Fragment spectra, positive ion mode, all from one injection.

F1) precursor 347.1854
(347.185 100) C20H27O5+ precursor
(329.175 65) C20H25O4+ loss of H2O
(107.086 38) C8H11+
(301.180 35) C19H25O3+ loss of CH2O2
(283.170 33) C19H23O2+ loss of CH2O2 + H2O
(311.164 30)
(119.086 30) C9H11+
(135.081 28) C9H11O+
(145.101 28)
(81.071 26) C6H9+
(171.117 25) C13H15+
(109.065 24) C7H9O+
(269.153 23) C18H21O2+ loss of C2H6O3
(287.164 23) C18H23O3+ loss of C2H4O2
(133.101 23)
(93.070 23) C7H9+
(121.102 22) C9H13+
(157.101 22) C12H13+
(105.070 22) C8H9+
(173.096 21) C12H13O+
(287.128 20) C17H19O4+ loss of C3H8O
(95.086 19) C7H11+
(149.096 19) C10H13O+
(159.116 19) C12H15+
(123.081 19) C8H11O+
(227.107 18) C15H15O2+
(197.133 18) C15H17+
(315.159 18) C19H23O4+ loss of CH4O
Identity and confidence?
The ion is C20H27O5+. Confidence 1.00. Elutes at 525 s.

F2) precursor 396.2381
(83.050 100) C5H7O+
(165.091 88) C10H13O2+
(95.050 48) C6H7O+
(139.112 35) C9H15O+
(95.086 31) C7H11+
(179.143 30) C12H19O+
(121.101 30) C9H13+
(378.228 23) C21H32NO5+ loss of H2O
(396.238 18) C21H34NO6+ precursor
(137.096 17) C9H13O+
(123.081 16) C8H11O+
(107.086 16) C8H11+
(163.112 13) C11H15O+
(93.070 13) C7H9+
(115.076 12) C6H11O2+
(361.201 11) C21H29O5+ loss of H2O + NH3
(143.070 11) C7H11O3+
(156.138 10) C9H18NO+
(81.071 10) C6H9+
(140.107 9) C8H14NO+
(133.101 8)
(97.065 8) C6H9O+
(360.219 8)
(119.086 7) C9H11+
(161.096 7) C11H13O+
(105.070 6) C8H9+
(79.055 6) C6H7+
(109.101 6) C8H13+
Annotation?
The ion is C21H34NO6+. Confidence 1.00. Elutes at 527 s.

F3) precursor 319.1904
(319.191 100) C19H27O4+ precursor
(301.180 72) C19H25O3+ loss of H2O
(107.086 36) C8H11+
(273.184 34)
(119.086 32) C9H11+
(157.101 31) C12H13+
(145.101 30)
(109.102 29) C8H13+
(301.144 28)
(255.174 28) C18H23O+ loss of CH2O2 + H2O
(283.169 28) C19H23O2+ loss of 2 H2O
(121.102 27) C9H13+
(159.117 27) C12H15+
(95.086 26) C7H11+
(171.117 26) C13H15+
(93.070 26) C7H9+
(81.071 25) C6H9+
(109.065 25) C7H9O+
(199.112 25) C14H15O+
(273.153 25)
(187.112 24) C13H15O+
(161.096 23) C11H13O+
(259.169 23) C17H23O2+ loss of C2H4O2
(135.081 23) C9H11O+
(173.133 22) C13H17+
(163.076 22) C10H11O2+
(185.132 22) C14H17+
(105.071 22) C8H9+
What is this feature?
The ion is C19H27O4+. Confidence 1.00. Elutes at 529 s.

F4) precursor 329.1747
(329.174 100) C20H25O4+ precursor
(311.164 39) C20H23O3+ loss of H2O
(283.169 27) C19H23O2+ loss of CH2O2
(255.953 22)
(269.153 21) C18H21O2+ loss of C2H4O2
(81.071 19) C6H9+
(135.081 19) C9H11O+
(107.086 19) C8H11+
(121.102 18) C9H13+
(119.085 17) C9H11+
(95.086 17) C7H11+
(265.158 17) C19H21O+ loss of CH2O2 + H2O
(145.101 16)
(157.101 14) C12H13+
(195.117 14) C15H15+
(109.065 14) C7H9O+
(183.116 14) C14H15+
(311.201 14)
(133.101 13)
(93.070 13) C7H9+
(143.086 13) C11H11+
(251.143 12) C18H19O+ loss of C2H6O3
(159.117 12) C12H15+
(171.117 12) C13H15+
(161.096 12) C11H13O+
(91.055 12) C7H7+
(159.081 12) C11H11O+
(105.070 12) C8H9+
What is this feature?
The ion is C20H25O4+. Confidence 1.00. Elutes at 529 s.

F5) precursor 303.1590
(303.159 100) C18H23O4+ precursor
(243.138 46) C16H19O2+ loss of C2H4O2
(285.148 39) C18H21O3+ loss of H2O
(257.154 28) C17H21O2+ loss of CH2O2
(245.117 27) C15H17O3+ loss of C3H6O
(215.143 23) C15H19O+ loss of C3H4O3
(285.185 22)
(107.086 19) C8H11+
(151.075 19) C9H11O2+
(153.091 18) C9H13O2+
(211.148 17) C16H19+ loss of C2H4O4
(95.086 16) C7H11+
(239.143 16) C17H19O+ loss of CH2O2 + H2O
(145.101 16)
(173.096 16) C12H13O+
(159.117 15) C12H15+
(119.086 15) C9H11+
(197.132 15) C15H17+
(171.117 14) C13H15+
(157.101 14) C12H13+
(217.122 14) C14H17O2+ loss of C4H6O2
(201.091 14) C13H13O2+
(161.096 13) C11H13O+
(109.065 13) C7H9O+
(149.096 13) C10H13O+
(135.080 12) C9H11O+
(105.070 12) C8H9+
(93.070 12) C7H9+
Which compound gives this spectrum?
The ion is C18H23O4+. Confidence 1.00. Elutes at 530 s.

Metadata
Source given for the study: environmental samples
Mass spectrometer: Q Exactive
Study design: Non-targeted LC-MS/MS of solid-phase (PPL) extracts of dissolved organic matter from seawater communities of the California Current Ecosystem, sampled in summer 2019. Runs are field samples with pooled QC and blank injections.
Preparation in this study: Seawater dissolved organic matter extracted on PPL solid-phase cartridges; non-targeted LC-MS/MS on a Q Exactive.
Extract: PPL solid-phase extraction
Material: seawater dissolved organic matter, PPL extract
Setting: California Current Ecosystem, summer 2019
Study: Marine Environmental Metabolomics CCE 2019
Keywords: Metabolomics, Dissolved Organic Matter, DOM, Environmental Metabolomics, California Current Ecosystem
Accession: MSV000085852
